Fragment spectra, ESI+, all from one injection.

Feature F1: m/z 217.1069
# tall [>30%]
173.0810 [C8H13O4+ (C2H4O lost)] 217.1072 [precursor] 155.0703 [C8H11O3+ (C2H6O2 lost)] 111.0444 [C6H7O2+ (C4H10O3 lost)]
# medium [5-30%]
101.0600 [C5H9O2+ (C5H8O3 lost)] 129.0550 [C6H9O3+ (C4H8O2 lost)] 199.0977 [C10H15O4+ (H2O lost)] 89.0603 [C4H9O2+ (C6H8O3 lost)]
Ion formula C10H17O5+; adduct and structure open. It comes off at 927 s.

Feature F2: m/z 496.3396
# tall [>30%]
496.3394 [precursor] 184.0735 104.1074 [C5H14NO+] 408.4196
# medium [5-30%]
72.0815 [C4H10N+] 89.0603 86.0970 [C5H12N+] 479.4912 283.1757 72.0511
# short [<5%]
133.0865
[M+H]+ of LPC 16:0, C24H50NO7P (rule-based lipid annotation). The spectrum gives chain length, not branching or attachment site. It comes off at 930 s.

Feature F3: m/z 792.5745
# tall [>30%]
184.0735
# medium [5-30%]
792.5757 [precursor] 86.0971 [C5H12N+]
# short [<5%]
125.0000 [C2H6O4P+]
[M+H]+ of PC 34:1;O2, C42H82NO10P. It comes off at 934 s.

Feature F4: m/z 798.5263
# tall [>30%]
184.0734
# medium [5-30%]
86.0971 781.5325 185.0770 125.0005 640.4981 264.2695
Unassigned. It comes off at 919 s.

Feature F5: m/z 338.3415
# tall [>30%]
338.3418 [precursor]
# medium [5-30%]
321.3148 83.0862 [C6H11+] 97.1017 [C7H13+] 95.0861 [C7H11+] 71.0862 [C5H11+] 57.0706 [C4H9+] 69.0705 [C5H9+] 303.3046 [C22H39+ (H2O + NH3 lost)]
# short [<5%]
81.0705 [C6H9+] 121.1015 [C9H13+] 114.0915 [C6H12NO+] 135.1170 [C10H15+] 128.1074
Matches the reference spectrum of FA 22:1 amide: C22H43NO, ion [M+H]+. Double-bond position and branching are not determined. Class: fatty acid amide. It comes off at 922 s.

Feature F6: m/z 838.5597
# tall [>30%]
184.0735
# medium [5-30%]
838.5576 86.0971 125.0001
Unknown. It comes off at 940 s.

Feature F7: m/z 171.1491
# tall [>30%]
58.0660 [C3H8N+ (C6H11NO lost)] 171.1501 [precursor] 89.0716 [C3H9N2O+ (C6H10 lost)]
# medium [5-30%]
129.1028 [C6H13N2O+ (C3H6 lost)] 72.0453 [C3H6NO+ (C6H13N lost)] 73.0293 111.0921 [C6H11N2+ (C3H8O lost)]
# short [<5%]
159.9677 57.0708 [C4H9+ (C5H10N2O lost)] 86.0970 [C5H12N+ (C4H7NO lost)]
Ion formula C9H19N2O+; adduct and structure open. It comes off at 914 s.

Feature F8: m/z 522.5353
# tall [>30%]
522.5360 [precursor] 434.4360 [C29H56NO+ (C4H12N2 lost)]
# medium [5-30%]
72.0816 [C4H10N+] 505.5092 [C33H65N2O+ (NH3 lost)]
Best formula C33H67N3O as [M+H]+; not identified further. It comes off at 939 s.

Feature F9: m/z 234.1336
# tall [>30%]
217.1072 [C10H17O5+ (NH3 lost)] 173.0810 [C8H13O4+ (C2H7NO lost)]
# medium [5-30%]
155.0704 [C8H11O3+ (C2H9NO2 lost)] 111.0444 [C6H7O2+ (C4H13NO3 lost)]
# short [<5%]
199.0971 [C10H15O4+ (H2O + NH3 lost)]
Ion formula C10H20NO5+; adduct and structure open. It comes off at 924 s.

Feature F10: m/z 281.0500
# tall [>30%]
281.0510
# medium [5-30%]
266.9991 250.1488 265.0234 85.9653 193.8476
Unassigned. It comes off at 937 s.

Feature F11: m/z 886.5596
# tall [>30%]
184.0734 387.2893 [C25H39O3+] 385.2731 [C18H42O6P+]
# medium [5-30%]
86.0972 81.0706 [C6H9+] 723.8274 79.0548 [C6H7+] 91.0547 [C7H7+] 93.0705 [C7H9+] 95.0865 [C7H11+]
# short [<5%]
119.0861 [C9H11+] 125.0005 [C2H6O4P+] 67.0554 [C5H7+] 105.0707 [C8H9+]
Ion formula C50H81NO10P+; adduct and structure open. Class: Glycerophospholipids. It comes off at 926 s.

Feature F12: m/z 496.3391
# tall [>30%]
496.3409 [precursor] 184.0734 104.1074 [C5H14NO+]
# medium [5-30%]
89.0606 86.0970 [C5H12N+]
# short [<5%]
60.0817 [C3H10N+]
[M+H]+ of LPC 16:0, C24H50NO7P (rule-based lipid annotation). It comes off at 918 s.

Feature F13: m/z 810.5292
# tall [>30%]
184.0734
# medium [5-30%]
86.0970 [C5H12N+]
Ion formula C44H77NO10P+; adduct and structure open. Class: Glycerophospholipids. It comes off at 916 s.
Structure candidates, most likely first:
CCCCCC=CCC1C=CC(=O)C1=CC1OC1CCCC(=O)OC(COC(=O)CCCCCCCCCCCCCCC)COP(=O)(O)OCC[N+](C)(C)C as [M]+ 0.09
CCC=CCC=CC=CC(O)CCCCCCCC(=O)OCC(COP(=O)(O)OCC[N+](C)(C)C)OC(=O)CCCCCCCCc1oc(CCC)c(C)c1C as [M+H]+ 0.05
CCC=CCC=CC=CC(O)CCCCCCCC(=O)OC(COC(=O)CCCCCCCCc1oc(CCC)c(C)c1C)COP(=O)(O)OCC[N+](C)(C)C as [M+H]+ 0.04
CCC=CCC(O)C=CC=CCCCCCCCC(=O)OCC(COP(=O)(O)OCC[N+](C)(C)C)OC(=O)CCCCCCCCc1oc(CCC)c(C)c1C as [M+H]+ 0.03
not listed 0.79

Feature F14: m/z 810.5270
# tall [>30%]
184.0734
# medium [5-30%]
86.0971 [C5H12N+]
# short [<5%]
125.0001 [C2H6O4P+]
Ion formula C44H77NO10P+; adduct and structure open. Class: Glycerophospholipids. It comes off at 919 s.
Structure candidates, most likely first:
CCCCCCCCCCCCCCCC(=O)OCC(COP(=O)([O-])OCC[N+](C)(C)C)OC(=O)CCCC=CCC1C=CC(=O)C1=CC1OC1CCCCC as [M+H]+ 0.10
CCCCCC(=O)C=CC=CCCCCCCCC(=O)OCC(COP(=O)(O)OCC[N+](C)(C)C)OC(=O)CCCCCCCCc1oc(CCC)c(C)c1C as [M+H]+ 0.09
CCC=CCC(O)C=CC=CCCCCCCCC(=O)OC(COC(=O)CCCCCCCCc1oc(CCC)c(C)c1C)COP(=O)(O)OCC[N+](C)(C)C as [M+H]+ 0.07
CCC=CCC=CC=CC(O)CCCCCCCC(=O)OC(COC(=O)CCCCCCCCc1oc(CCC)c(C)c1C)COP(=O)(O)OCC[N+](C)(C)C as [M+H]+ 0.07
CCCCCC=CC=CC(=O)CCCCCCCC(=O)OCC(COP(=O)(O)OCC[N+](C)(C)C)OC(=O)CCCCCCCCc1oc(CCC)c(C)c1C as [M+H]+ 0.07
not listed 0.60

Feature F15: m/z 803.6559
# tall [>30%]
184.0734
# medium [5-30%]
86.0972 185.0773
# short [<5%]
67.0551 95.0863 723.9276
Unknown. It comes off at 917 s.

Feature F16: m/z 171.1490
# tall [>30%]
58.0660 [C3H8N+ (C6H11NO lost)] 171.1500 [precursor] 89.0715 [C3H9N2O+ (C6H10 lost)]
# medium [5-30%]
72.0451 [C3H6NO+ (C6H13N lost)] 129.1026 [C6H13N2O+ (C3H6 lost)] 113.1077 [C6H13N2+ (C3H6O lost)] 111.0922 [C6H11N2+ (C3H8O lost)]
# short [<5%]
154.1346 86.0973 [C5H12N+ (C4H7NO lost)] 83.0857 [C6H11+ (C3H8N2O lost)]
Ion formula C9H19N2O+; adduct and structure open. It comes off at 925 s.

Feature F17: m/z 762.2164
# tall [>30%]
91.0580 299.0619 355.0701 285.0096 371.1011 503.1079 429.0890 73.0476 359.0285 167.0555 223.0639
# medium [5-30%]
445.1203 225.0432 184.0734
Not annotated. It comes off at 922 s.

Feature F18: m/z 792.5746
# tall [>30%]
184.0734
# medium [5-30%]
792.5757 [precursor] 86.0971 [C5H12N+]
# short [<5%]
125.0001 [C2H6O4P+]
[M+H]+ of PC 34:1;O2, C42H82NO10P. It comes off at 913 s.

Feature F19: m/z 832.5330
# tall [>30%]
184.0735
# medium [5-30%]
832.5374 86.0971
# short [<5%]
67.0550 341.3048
No confident match or formula. It comes off at 929 s.

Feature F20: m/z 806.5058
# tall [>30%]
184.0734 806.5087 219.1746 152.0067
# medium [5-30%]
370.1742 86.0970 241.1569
No confident match or formula. It comes off at 914 s.

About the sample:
Species: Mus musculus
Mass spectrometer: Q Exactive
Preparation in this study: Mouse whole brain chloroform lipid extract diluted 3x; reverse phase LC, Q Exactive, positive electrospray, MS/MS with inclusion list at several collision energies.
Run details: method: reverse phase LC, Q Exactive, positive mode; material: whole brain; genotype: wild type; extract: chloroform lipid extract, 3x diluted
Project: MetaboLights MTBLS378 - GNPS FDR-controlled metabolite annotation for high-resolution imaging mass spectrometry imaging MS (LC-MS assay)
